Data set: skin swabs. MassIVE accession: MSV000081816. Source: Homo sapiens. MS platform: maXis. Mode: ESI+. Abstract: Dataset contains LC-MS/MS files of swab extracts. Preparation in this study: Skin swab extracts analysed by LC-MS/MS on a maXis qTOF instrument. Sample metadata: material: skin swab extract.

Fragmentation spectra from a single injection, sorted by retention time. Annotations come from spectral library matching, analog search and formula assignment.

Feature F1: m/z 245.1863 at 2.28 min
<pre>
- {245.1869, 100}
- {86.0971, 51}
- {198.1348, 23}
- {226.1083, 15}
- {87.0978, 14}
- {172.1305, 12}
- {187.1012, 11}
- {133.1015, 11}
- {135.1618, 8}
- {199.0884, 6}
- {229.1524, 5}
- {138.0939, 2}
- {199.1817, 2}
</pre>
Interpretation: Likely formula C12H24N2O3 ([M+H]+, ion C12H25N2O3+). Class: Carboxylic acids and derivatives. (p = 0.90).
Ranked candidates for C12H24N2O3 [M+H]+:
  Leucylleucine, CC(C)CC(N)C(=O)NC(CC(C)C)C(=O)O, p=0.16
  H-Leu-Ile-OH, CCC(C)C(NC(=O)C(N)CC(C)C)C(=O)O, p=0.07
  something else, p=0.77
Fragment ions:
  86.0971 C5H12N+
  133.1015 C10H13+
  199.1817 C11H23N2O+ loss of CH2O2
  229.1524 C11H21N2O3+ loss of CH4
  245.1869 precursor

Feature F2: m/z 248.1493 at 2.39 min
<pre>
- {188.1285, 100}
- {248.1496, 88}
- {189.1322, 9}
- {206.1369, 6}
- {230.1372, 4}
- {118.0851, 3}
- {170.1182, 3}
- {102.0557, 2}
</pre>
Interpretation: Ion formula C11H22NO5+; adduct and structure open. (p = 1.00).
Fragment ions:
  188.1285 C9H18NO3+ loss of C2H4O2
  206.1369 C9H20NO4+ loss of C2H2O
  248.1496 precursor

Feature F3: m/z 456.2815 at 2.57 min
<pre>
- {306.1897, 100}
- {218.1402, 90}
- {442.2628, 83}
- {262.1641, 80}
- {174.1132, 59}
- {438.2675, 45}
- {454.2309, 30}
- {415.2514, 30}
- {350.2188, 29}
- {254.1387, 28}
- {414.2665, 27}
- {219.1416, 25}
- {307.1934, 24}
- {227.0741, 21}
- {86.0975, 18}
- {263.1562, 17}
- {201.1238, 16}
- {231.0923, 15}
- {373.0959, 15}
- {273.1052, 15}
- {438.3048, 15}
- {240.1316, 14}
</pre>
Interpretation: Ion formula C20H42NO10+; adduct and structure open. Another ion of the same compound would help confirm this. (p = 0.92).
Fragment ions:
  86.0975 C5H12N+
  174.1132 C8H16NO3+
  218.1402 C10H20NO4+
  227.0741 C7H15O8+
  262.1641 C12H24NO5+
  306.1897 C14H28NO6+
  350.2188 C16H32NO7+
  414.2665 C18H40NO9+ loss of C2H2O
  415.2514 C18H39O10+ loss of C2H3N
  438.2675 C20H40NO9+ loss of H2O
  442.2628 C19H40NO10+ loss of CH2

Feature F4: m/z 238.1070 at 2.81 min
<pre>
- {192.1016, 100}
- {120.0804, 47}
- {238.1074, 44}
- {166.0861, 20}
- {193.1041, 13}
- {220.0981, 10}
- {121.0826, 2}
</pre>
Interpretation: Ion formula C12H16NO4+; adduct and structure open. Class: Carboxylic acids and derivatives. (p = 0.92).
Fragment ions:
  120.0804 C8H10N+
  166.0861 C9H12NO2+ loss of C3H4O2
  192.1016 C11H14NO2+ loss of CH2O2
  220.0981 C12H14NO3+ loss of H2O
  238.1074 precursor

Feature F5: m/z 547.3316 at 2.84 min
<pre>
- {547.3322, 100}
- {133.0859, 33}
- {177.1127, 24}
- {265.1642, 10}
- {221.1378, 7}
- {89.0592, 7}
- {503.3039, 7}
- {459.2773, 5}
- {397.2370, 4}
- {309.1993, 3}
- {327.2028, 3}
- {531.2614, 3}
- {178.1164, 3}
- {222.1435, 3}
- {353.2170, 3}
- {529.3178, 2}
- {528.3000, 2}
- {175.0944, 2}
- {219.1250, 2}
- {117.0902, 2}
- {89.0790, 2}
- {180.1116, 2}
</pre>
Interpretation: Ion formula C24H51O13+; adduct and structure open. Class: Organooxygen compounds. (p = 0.99).
Fragment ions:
  89.0592 C4H9O2+
  117.0902 C6H13O2+
  133.0859 C6H13O3+
  175.0944 C8H15O4+
  177.1127 C8H17O4+
  219.1250 C10H19O5+
  221.1378 C10H21O5+
  265.1642 C12H25O6+
  327.2028 C14H31O8+
  353.2170 C16H33O8+
  459.2773 C20H43O11+ loss of C4H8O2
  503.3039 C22H47O12+ loss of C2H4O
  529.3178 C24H49O12+ loss of H2O
  547.3322 precursor

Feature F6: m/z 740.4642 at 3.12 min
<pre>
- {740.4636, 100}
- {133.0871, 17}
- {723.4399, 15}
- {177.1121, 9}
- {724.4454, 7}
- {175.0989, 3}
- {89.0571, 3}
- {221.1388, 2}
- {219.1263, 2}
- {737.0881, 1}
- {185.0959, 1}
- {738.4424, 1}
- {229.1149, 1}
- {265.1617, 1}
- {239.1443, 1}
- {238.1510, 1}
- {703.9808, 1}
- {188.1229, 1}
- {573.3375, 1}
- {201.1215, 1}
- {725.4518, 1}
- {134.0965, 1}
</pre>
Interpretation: Ion formula C32H70NO17+; adduct and structure open. (p = 0.99).
Fragment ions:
  133.0871 C6H13O3+
  177.1121 C8H17O4+
  185.0959 C13H13O+
  221.1388 C10H21O5+
  239.1443 C17H19O+
  265.1617 C12H25O6+
  723.4399 C32H67O17+ loss of NH3
  740.4636 precursor

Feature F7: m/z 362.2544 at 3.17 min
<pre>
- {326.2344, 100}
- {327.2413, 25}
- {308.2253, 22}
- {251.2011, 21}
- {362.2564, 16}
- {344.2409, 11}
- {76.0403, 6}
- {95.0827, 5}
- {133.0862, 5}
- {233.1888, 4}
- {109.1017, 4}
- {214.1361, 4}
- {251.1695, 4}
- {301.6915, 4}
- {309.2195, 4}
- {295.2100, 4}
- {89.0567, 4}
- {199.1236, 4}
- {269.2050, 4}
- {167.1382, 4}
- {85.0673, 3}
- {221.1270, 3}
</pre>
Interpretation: Likely formula C18H35NO6 ([M+H]+, ion C18H36NO6+). Class: Carboxylic acids and derivatives. (p = 0.95).
Ranked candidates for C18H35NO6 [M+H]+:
  O=C(O)CNC(=O)CCCCCCCC(O)C(O)CCCCCCO (in silico), p=0.17
  something else, p=0.83
Fragment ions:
  76.0403 C2H6NO2+
  133.0862 C6H13O3+
  233.1888 C16H25O+
  251.2011 C16H27O2+
  308.2253 C18H30NO3+ loss of 3 H2O
  326.2344 C18H32NO4+ loss of 2 H2O
  344.2409 C18H34NO5+ loss of H2O
  362.2564 precursor

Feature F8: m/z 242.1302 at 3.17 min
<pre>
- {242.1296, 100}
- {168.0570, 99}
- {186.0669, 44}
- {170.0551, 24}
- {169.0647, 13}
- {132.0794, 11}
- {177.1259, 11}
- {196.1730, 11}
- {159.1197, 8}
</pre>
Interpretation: threo-Dihydrobupropion, CC(NC(C)(C)C)C(O)c1cccc(Cl)c1; C13H20ClNO, [M+H]+. No standard was run. Class: Benzene and substituted derivatives. (p = 0.93).
Ranked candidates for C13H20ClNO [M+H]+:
  threo-Dihydrobupropion, CC(NC(C)(C)C)C(O)c1cccc(Cl)c1, p=0.93
  something else, p=0.07
Fragment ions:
  132.0794 C9H10N+
  168.0570 C9H11ClN+ loss of C4H10O
  177.1259 C12H17O+ loss of CH4ClN
  186.0669 C9H13ClNO+ loss of C4H8
  242.1296 precursor

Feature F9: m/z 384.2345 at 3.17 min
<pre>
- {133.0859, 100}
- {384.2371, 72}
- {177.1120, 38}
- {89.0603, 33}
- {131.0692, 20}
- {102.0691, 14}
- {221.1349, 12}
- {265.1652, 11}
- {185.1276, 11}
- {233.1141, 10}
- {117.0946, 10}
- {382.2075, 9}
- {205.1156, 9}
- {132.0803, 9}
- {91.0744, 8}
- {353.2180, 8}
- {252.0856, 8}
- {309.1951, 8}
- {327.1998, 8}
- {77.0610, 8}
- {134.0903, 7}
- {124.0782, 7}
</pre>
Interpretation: Likely formula C18H35NO6 ([M+Na]+, ion C18H35NNaO6+). Class: Carboxylic acids and derivatives. Another ion of the same compound would help confirm this. (p = 0.93).
Fragment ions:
  77.0610 C3H9O2+
  89.0603 C4H9O2+
  91.0744 C4H11O2+
  131.0692 C6H11O3+
  132.0803 C9H10N+
  133.0859 C6H13O3+
  177.1120 C8H17O4+
  265.1652 C12H25O6+
  384.2371 precursor

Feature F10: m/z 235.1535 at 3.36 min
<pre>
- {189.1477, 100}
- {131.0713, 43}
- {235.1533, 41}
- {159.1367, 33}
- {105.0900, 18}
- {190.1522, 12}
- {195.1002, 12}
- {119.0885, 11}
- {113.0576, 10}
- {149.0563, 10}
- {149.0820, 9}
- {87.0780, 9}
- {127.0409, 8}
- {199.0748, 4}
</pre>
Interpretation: Likely formula C11H22O5 ([M+H]+, ion C11H23O5+). (p = 0.93).
Fragment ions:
  105.0900 C5H13O2+
  113.0576 C6H9O2+
  131.0713 C6H11O3+
  149.0820 C6H13O4+ loss of C5H10O
  159.1367 C9H19O2+ loss of C2H4O3
  189.1477 C10H21O3+ loss of CH2O2
  235.1533 precursor

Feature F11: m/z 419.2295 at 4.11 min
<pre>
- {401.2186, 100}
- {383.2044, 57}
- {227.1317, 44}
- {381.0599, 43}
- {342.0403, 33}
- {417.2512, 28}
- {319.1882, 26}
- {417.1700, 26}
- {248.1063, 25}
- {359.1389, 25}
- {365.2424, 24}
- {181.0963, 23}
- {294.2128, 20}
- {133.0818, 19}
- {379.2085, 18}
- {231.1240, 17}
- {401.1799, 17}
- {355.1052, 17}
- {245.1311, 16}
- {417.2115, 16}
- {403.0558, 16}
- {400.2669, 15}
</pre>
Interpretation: C24H30F3N2O+ fits the precursor and fragments; [M+H]+ of C24H29F3N2O. Structure not assigned.
Fragment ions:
  133.0818 C7H11F2+
  181.0963 C7H12F3N2+
  245.1311 C16H18FO+
  365.2424 C24H30FN2+ loss of F2O
  401.2186 C24H28F3N2+ loss of H2O

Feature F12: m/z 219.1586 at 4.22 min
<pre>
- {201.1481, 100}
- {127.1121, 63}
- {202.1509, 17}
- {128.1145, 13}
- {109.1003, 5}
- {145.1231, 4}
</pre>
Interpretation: Ion formula C11H23O4+; adduct and structure open. Class: Glycerolipids. (p = 1.00).
Fragment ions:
  109.1003 C8H13+
  127.1121 C8H15O+ loss of C3H8O3
  201.1481 C11H21O3+ loss of H2O

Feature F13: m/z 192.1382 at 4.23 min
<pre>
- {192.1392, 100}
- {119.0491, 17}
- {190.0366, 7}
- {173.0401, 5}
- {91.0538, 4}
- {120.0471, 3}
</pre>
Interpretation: Ion formula C12H18NO+; adduct and structure open. (p = 0.95).
Fragment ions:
  91.0538 C7H7+
  119.0491 C8H7O+ loss of C4H11N
  192.1392 precursor

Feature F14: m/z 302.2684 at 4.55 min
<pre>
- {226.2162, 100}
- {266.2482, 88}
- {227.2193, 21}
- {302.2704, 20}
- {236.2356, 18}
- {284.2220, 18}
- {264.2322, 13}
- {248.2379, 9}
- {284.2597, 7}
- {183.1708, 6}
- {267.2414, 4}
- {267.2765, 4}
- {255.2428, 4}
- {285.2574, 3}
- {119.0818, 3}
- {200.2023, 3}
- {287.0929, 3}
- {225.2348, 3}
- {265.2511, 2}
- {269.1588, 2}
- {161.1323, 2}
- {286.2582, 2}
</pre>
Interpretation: Likely formula C17H35NO3 ([M+H]+, ion C17H36NO3+). (p = 0.91).
Ranked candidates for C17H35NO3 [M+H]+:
  2-(hydroxymethyl)-6-undecylpiperidine-3,4-diol, CCCCCCCCCCCC1CC(O)C(O)C(CO)N1, p=0.07
  2-dodecyl-5-(hydroxymethyl)pyrrolidine-3,4-diol, CCCCCCCCCCCCC1NC(CO)C(O)C1O, p=0.06
  something else, p=0.87
Fragment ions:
  226.2162 C14H28NO+ loss of C3H8O2
  236.2356 C16H30N+ loss of CH6O3
  248.2379 C17H30N+ loss of 3 H2O
  266.2482 C17H32NO+ loss of 2 H2O
  284.2597 C17H34NO2+ loss of H2O
  302.2704 precursor

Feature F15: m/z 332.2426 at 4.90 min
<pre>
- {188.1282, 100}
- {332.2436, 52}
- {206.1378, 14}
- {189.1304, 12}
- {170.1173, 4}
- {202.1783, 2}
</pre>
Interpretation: Likely formula C17H33NO5 ([M+H]+, ion C17H34NO5+). Class: Fatty Acyls. (p = 0.96).
Ranked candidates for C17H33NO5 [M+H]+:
  CCCCCCCC(=O)OCCCNC(=O)C(O)C(C)(C)CO (in silico), p=0.18
  something else, p=0.82
Fragment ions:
  188.1282 C9H18NO3+
  206.1378 C9H20NO4+
  332.2436 precursor

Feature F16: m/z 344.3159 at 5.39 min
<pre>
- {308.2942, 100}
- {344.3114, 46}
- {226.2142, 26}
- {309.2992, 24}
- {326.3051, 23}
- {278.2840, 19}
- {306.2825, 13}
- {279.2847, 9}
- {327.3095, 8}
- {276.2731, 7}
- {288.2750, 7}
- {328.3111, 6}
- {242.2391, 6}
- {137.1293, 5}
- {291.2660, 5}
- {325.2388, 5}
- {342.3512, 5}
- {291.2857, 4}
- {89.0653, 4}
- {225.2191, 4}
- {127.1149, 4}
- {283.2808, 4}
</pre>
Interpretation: Likely formula C20H41NO3 ([M+H]+, ion C20H42NO3+). (p = 0.93).
Fragment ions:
  225.2191 C15H29O+
  226.2142 C14H28NO+
  278.2840 C19H36N+ loss of CH6O3
  291.2660 C20H35O+ loss of 2 H2O + NH3
  308.2942 C20H38NO+ loss of 2 H2O
  326.3051 C20H40NO2+ loss of H2O
  344.3114 precursor

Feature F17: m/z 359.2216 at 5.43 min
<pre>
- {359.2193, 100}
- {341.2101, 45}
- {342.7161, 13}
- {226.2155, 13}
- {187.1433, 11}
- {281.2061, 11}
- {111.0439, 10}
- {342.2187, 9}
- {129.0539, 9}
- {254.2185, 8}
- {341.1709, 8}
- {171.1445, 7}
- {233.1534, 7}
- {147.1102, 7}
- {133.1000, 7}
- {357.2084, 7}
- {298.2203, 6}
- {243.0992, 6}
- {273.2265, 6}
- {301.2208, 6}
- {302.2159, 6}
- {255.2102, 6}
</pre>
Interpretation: Likely formula C20H32O4 ([M+Na]+, ion C20H32NaO4+). Another ion of the same compound would help confirm this. (p = 0.90).
Fragment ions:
  111.0439 C6H7O2+
  243.0992 C13H16NaO3+
  341.2101 C20H30NaO3+ loss of H2O
  359.2193 precursor

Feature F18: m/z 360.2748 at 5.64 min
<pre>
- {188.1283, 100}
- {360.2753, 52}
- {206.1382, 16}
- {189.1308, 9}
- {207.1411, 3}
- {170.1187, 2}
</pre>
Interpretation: Likely formula C19H37NO5 ([M+H]+, ion C19H38NO5+). (p = 0.97).
Ranked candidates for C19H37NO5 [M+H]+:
  CCCCCCCCCC(=O)OCCCNC(=O)C(O)C(C)(C)CO (in silico), p=0.18
  something else, p=0.82
Fragment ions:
  188.1283 C9H18NO3+
  206.1382 C9H20NO4+
  360.2753 precursor

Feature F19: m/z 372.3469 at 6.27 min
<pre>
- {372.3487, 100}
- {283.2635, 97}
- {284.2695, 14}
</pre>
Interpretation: Ion formula C22H46NO3+; adduct and structure open. (p = 0.96).
Fragment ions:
  283.2635 C18H35O2+ loss of C4H11NO
  372.3487 precursor

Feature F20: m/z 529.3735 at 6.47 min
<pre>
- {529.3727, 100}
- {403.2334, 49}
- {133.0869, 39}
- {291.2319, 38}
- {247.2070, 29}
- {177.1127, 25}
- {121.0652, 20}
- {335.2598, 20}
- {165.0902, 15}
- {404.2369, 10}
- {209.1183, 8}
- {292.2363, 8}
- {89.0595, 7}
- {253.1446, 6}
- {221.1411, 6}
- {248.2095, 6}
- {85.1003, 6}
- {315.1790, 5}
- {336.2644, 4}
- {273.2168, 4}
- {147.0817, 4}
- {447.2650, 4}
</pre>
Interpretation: Likely formula C29H52O8 ([M+H]+, ion C29H53O8+). (p = 0.92).
Ranked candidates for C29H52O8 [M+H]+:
  CCCCCCC(C)(C)c1ccc(OCCOCCOCCOCCOCCOCCOCCO)cc1, p=0.09
  CCCCCCCCCc1ccc(OCCOCCOCCOCCOCCOCCOCCO)cc1, p=0.08
  something else, p=0.83
Fragment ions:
  85.1003 C6H13+
  121.0652 C8H9O+
  147.0817 C10H11O+
  165.0902 C10H13O2+
  209.1183 C12H17O3+
  247.2070 C17H27O+
  253.1446 C14H21O4+
  291.2319 C19H31O2+
  315.1790 C16H27O6+
  335.2598 C21H35O3+
  403.2334 C20H35O8+
  529.3727 precursor

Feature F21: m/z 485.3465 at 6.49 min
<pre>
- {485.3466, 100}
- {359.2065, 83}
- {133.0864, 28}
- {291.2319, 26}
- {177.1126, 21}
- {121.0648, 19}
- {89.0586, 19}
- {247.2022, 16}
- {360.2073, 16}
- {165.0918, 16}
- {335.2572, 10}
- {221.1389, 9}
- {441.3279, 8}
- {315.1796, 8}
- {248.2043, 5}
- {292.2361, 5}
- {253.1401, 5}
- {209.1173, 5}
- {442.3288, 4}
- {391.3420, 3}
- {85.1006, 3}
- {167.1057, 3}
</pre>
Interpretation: Likely formula C27H48O7 ([M+H]+, ion C27H49O7+). Class: Benzene and substituted derivatives. (p = 0.93).
Ranked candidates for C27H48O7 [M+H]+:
  CCCCCCC(C)(C)c1ccc(OCCOCCOCCOCCOCCOCCO)cc1, p=0.26
  CCCCCCCCCc1ccc(OCCOCCOCCOCCOCCOCCO)cc1, p=0.05
  something else, p=0.69
Fragment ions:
  121.0648 C8H9O+
  165.0918 C10H13O2+
  209.1173 C12H17O3+
  253.1401 C14H21O4+
  291.2319 C19H31O2+
  315.1796 C16H27O6+
  335.2572 C21H35O3+
  359.2065 C18H31O7+
  485.3466 precursor

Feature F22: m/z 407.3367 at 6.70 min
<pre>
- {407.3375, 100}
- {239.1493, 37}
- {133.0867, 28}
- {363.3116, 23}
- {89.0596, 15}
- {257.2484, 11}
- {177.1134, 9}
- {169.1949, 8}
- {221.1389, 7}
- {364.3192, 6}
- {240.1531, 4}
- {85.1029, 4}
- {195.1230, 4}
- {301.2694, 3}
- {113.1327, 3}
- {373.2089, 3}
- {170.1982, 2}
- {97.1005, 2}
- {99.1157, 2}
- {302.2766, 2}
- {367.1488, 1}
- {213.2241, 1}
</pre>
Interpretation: [M+H]+ of C22H46O6. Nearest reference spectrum Laureth-5, CCCCCCCCCCCCOCCOCCOCCOCCOCCO; the fit is partial, so an isomer is as likely. Chain isomers are possible.
Fragment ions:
  85.1029 C6H13+
  97.1005 C7H13+
  99.1157 C7H15+
  113.1327 C8H17+
  169.1949 C12H25+
  195.1230 C8H19O5+
  239.1493 C10H23O6+
  407.3375 precursor

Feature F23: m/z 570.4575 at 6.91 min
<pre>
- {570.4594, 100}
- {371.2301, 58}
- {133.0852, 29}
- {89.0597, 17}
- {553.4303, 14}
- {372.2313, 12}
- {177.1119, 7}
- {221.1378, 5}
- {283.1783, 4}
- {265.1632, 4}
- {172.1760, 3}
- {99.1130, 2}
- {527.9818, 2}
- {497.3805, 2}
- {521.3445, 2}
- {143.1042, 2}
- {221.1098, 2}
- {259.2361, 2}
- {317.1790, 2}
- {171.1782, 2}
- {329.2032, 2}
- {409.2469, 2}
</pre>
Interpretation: Likely formula C29H60O9 ([M+NH4]+, ion C29H64NO9+). (p = 0.91).
Ranked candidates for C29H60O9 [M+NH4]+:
  CCCCCCCCCCCC(C)OCCOCCOCCOCCOCCOCCOCCOCCO, p=0.23
  CCCCCCCCCCCCCOCCOCCOCCOCCOCCOCCOCCOCCO, p=0.06
  CCCCCCC(CCCCCC)OCCOCCOCCOCCOCCOCCOCCOCCO (in silico), p=0.03
  something else, p=0.68
Fragment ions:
  89.0597 C4H9O2+
  133.0852 C6H13O3+
  177.1119 C8H17O4+
  221.1378 C10H21O5+
  265.1632 C12H25O6+
  371.2301 C16H35O9+
  553.4303 C29H61O9+ loss of NH3
  570.4594 precursor

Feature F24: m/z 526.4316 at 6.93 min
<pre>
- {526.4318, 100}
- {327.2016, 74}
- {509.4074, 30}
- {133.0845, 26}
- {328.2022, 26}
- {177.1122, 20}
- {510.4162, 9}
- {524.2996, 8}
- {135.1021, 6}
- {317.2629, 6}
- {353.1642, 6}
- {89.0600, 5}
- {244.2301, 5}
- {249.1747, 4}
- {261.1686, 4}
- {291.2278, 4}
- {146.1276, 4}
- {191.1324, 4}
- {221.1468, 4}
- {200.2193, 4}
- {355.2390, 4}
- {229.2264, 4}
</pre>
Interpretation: Likely formula C27H56O8 ([M+NH4]+, ion C27H60NO8+). (p = 0.93).
Ranked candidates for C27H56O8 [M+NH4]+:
  CCCCCCCCCCCCCOCCOCCOCCOCCOCCOCCOCCO, p=0.20
  CCCCCCCCCCCC(C)OCCOCCOCCOCCOCCOCCOCCO (in silico), p=0.07
  CC(C)CCCCCCCCCCOCCOCCOCCOCCOCCOCCOCCO, p=0.04
  something else, p=0.69
Fragment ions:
  135.1021 C6H15O3+
  261.1686 C13H25O5+
  327.2016 C14H31O8+
  509.4074 C27H57O8+ loss of NH3
  526.4318 precursor

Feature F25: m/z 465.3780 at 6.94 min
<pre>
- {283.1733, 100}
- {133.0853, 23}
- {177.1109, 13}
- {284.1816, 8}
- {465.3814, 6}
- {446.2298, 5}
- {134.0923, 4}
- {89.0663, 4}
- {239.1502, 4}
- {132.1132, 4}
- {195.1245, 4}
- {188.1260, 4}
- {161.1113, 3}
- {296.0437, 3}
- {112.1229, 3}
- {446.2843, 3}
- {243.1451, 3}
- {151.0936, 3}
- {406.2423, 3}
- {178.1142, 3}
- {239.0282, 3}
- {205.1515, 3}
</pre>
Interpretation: Likely formula C25H52O7 ([M+H]+, ion C25H53O7+). Class: Organooxygen compounds. (p = 0.94).
Ranked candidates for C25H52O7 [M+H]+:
  CCCCCCCCCCCCCOCCOCCOCCOCCOCCOCCO, p=0.08
  CCCCCCCCC(CCCC)OCCOCCOCCOCCOCCOCCO, p=0.04
  CCCCCCCC(CCCCC)OCCOCCOCCOCCOCCOCCO, p=0.04
  CCCCCCCCCCCC(C)OCCOCCOCCOCCOCCOCCO (in silico), p=0.03
  something else, p=0.81
Fragment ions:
  283.1733 C12H27O7+
  465.3814 precursor
